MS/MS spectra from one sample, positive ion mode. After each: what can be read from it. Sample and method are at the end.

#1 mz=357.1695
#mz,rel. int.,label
67.0550,19,C5H7+
81.0705,18,C6H9+
173.0604,16,C11H9O2+
187.0390,18,C11H7O3+
189.0912,46,C12H13O2+
201.0911,27,C13H13O2+
255.1019,18,C16H15O3+
283.0961,20,C17H15O4+ (loss of C4H10O)
301.1069,100,C17H17O5+ (loss of C4H8)
357.1696,34,C21H25O5+ (precursor)
What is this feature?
The ion is C21H25O5+. Energy setting: 27.5.

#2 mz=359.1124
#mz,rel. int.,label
59.0500,18,C3H7O+
141.0147,13,
173.0236,22,
181.0647,8,C13H9O+
209.0598,24,C14H9O2+
237.0550,10,C15H9O3+
255.0653,23,C15H11O4+
271.0603,100,C15H11O5+ (loss of C4H8O2)
283.0603,91,C16H11O5+ (loss of C3H8O2)
299.0911,11,C17H15O5+ (loss of C2H4O2)
What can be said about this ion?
C19H19O7+; most likely C19H18O7 as [M+H]+. No structure assigned. Energy setting: 27.5.

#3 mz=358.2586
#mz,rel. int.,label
67.0550,31,C5H7+
69.0707,43,C5H9+
69.9673,36,
79.0549,29,C6H7+
81.0705,28,C6H9+
91.0549,25,C7H7+
93.0703,20,C7H9+
97.0653,100,C6H9O+
107.0497,33,C7H7O+
107.0857,22,C8H11+
What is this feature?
C19H36NO5+; most likely C19H32O5 as [M+NH4]+. No structure assigned. Energy setting: 27.5.

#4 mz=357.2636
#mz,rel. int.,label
67.0551,44,C5H7+
81.0706,89,C6H9+
93.0703,52,C7H9+
95.0862,100,C7H11+
107.0860,52,C8H11+
109.1016,44,C8H13+
123.1172,52,C9H15+
137.0596,46,C8H9O2+
191.0708,44,
247.1335,37,
Annotation?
C20H37O5+; most likely C20H36O5 as [M+H]+. No structure assigned. Energy setting: 27.5.

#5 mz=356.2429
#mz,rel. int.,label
67.0550,81,C5H7+
79.0548,39,C6H7+
81.0707,54,C6H9+
91.0541,50,C7H7+
93.0707,52,C7H9+
97.0652,82,C6H9O+
105.0703,59,C8H9+
109.1017,51,C8H13+
133.1013,100,C10H13+
151.1115,56,C10H15O+
Best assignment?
C19H34NO5+; most likely C19H30O5 as [M+NH4]+. No structure assigned. Energy setting: 27.5.

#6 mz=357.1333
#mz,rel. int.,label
67.0551,16,C5H7+
81.0706,18,C6H9+
83.0134,14,C4H3O2+
93.0704,14,C7H9+
137.0598,22,C8H9O2+
257.0808,17,C15H13O4+
285.0756,100,C16H13O5+ (loss of C4H8O)
286.0790,14,
339.1223,25,
357.1328,85,C20H21O6+ (precursor)
Which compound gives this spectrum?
The ion is C20H21O6+. Energy setting: 27.5.

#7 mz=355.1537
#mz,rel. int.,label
67.0550,7,C5H7+
69.0707,4,C5H9+
81.0706,9,C6H9+
95.0861,7,C7H11+
131.0129,5,
149.0234,20,C8H5O3+
167.0340,100,C8H7O4+
205.0860,4,C12H13O3+
299.0915,28,C17H15O5+ (loss of C4H8)
355.1510,10,C21H23O5+ (precursor)
What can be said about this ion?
C21H23O5+; most likely C21H22O5 as [M+H]+. No structure assigned. Energy setting: 27.5.

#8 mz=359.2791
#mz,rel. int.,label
67.0551,30,C5H7+
69.0707,73,C5H9+
79.0549,32,C6H7+
81.0705,100,C6H9+
93.0705,41,C7H9+
95.0861,52,C7H11+
107.0861,38,C8H11+
123.1171,40,C9H15+
285.0393,37,
313.1075,35,
Which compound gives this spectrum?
The ion is C20H39O5+. Energy setting: 27.5.

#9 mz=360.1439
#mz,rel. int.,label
123.0443,23,C7H7O2+
147.0440,9,C9H7O2+
163.0755,15,C10H11O2+
165.0548,5,C9H9O3+
173.0596,7,C11H9O2+
179.0702,5,C10H11O3+
190.0863,13,C11H12NO2+
191.0703,65,C11H11O3+
208.0968,100,C11H14NO3+
360.1439,19,C19H22NO6+ (precursor)
What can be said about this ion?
C19H22NO6+; most likely C19H21NO6 as [M+H]+. No structure assigned. Energy setting: 27.5.
Possible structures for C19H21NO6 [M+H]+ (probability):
- Oc1ccc(C2Oc3cc(O)c(C4CCCN4)c(O)c3CC2O)cc1O (in silico), p=12%
- Oc1ccc(C2Oc3c(c(O)cc(O)c3C3CCCN3)CC2O)cc1O (in silico), p=3%
- something else, p=85%

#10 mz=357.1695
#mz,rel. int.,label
67.0550,19,C5H7+
81.0705,18,C6H9+
173.0604,16,C11H9O2+
187.0390,18,C11H7O3+
189.0912,46,C12H13O2+
201.0911,27,C13H13O2+
255.1019,18,C16H15O3+
283.0961,20,C17H15O4+ (loss of C4H10O)
301.1069,100,C17H17O5+ (loss of C4H8)
357.1696,34,C21H25O5+ (precursor)
Identity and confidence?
The ion is C21H25O5+. Energy setting: 27.5.

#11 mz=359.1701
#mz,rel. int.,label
85.0289,12,C4H5O2+
105.0703,11,C8H9+
107.0859,34,C8H11+
133.1014,22,C10H13+
151.1116,9,C10H15O+
167.1066,14,C10H15O2+
179.0704,20,C10H11O3+
179.1067,18,C11H15O2+
197.0810,15,C10H13O4+
197.1173,100,C11H17O3+
Identity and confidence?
C17H27O8+; most likely C17H26O8 as [M+H]+. No structure assigned. Energy setting: 27.5.

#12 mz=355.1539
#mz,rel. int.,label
67.0550,5,C5H7+
81.0705,6,C6H9+
107.0495,100,C7H7O+
151.0390,13,C8H7O3+
165.0549,7,C9H9O3+
169.0497,7,C8H9O4+
175.0754,16,C11H11O2+
203.0704,7,C12H11O3+
207.1017,25,C12H15O3+
235.0965,64,C13H15O4+
Annotation?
The ion is C21H23O5+. Energy setting: 27.5.

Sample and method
Organism listed for the study: Artocarpus heterophyllus
Acquired on: Q Exactive
Data set: Reference metabolome of Artocarpus heterophyllus, several tissues, redundant spectra removed
